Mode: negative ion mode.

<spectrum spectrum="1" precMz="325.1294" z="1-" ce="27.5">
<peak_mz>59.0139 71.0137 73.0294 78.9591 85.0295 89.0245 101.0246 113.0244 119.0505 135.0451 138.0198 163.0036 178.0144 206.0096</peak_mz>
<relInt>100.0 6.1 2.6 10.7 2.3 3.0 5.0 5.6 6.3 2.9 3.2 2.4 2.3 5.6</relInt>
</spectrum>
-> Likely formula C16H22O7 ([M-H]-, ion C16H21O7-).

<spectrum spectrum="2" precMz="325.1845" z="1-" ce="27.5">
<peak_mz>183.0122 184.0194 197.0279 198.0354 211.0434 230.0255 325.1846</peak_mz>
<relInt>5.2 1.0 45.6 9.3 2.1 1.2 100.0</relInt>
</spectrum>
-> Likely formula C18H30O3S ([M-H]-, ion C18H29O3S-). Class: Benzene and substituted derivatives.
Candidates for C18H30O3S [M-H]-, with the chance of each: 0.28 4-dodecan-3-ylbenzenesulfonic acid, CCCCCCCCCC(CC)c1ccc(S(=O)(=O)O)cc1 | 0.72 not listed

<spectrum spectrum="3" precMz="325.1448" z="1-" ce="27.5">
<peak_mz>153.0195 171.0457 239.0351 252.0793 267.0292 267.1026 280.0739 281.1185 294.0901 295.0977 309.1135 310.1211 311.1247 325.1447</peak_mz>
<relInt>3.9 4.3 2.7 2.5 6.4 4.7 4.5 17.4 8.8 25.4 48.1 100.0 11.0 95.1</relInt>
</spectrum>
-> Likely formula C20H22O4 ([M-H]-, ion C20H21O4-).

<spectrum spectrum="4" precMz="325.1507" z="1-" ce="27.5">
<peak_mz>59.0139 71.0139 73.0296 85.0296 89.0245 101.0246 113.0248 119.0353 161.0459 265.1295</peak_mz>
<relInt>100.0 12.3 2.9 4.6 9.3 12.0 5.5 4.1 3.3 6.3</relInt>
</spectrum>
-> Composition C13H25O9-; not identified further.

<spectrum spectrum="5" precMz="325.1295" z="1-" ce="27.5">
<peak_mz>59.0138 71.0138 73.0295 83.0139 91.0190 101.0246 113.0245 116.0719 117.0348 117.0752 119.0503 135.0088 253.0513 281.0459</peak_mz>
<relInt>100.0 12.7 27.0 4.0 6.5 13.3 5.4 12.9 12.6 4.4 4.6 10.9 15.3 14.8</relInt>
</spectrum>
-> Likely formula C16H22O7 ([M-H]-, ion C16H21O7-).

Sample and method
Study organism: Scutellaria barbata
Instrument: Q Exactive
Title: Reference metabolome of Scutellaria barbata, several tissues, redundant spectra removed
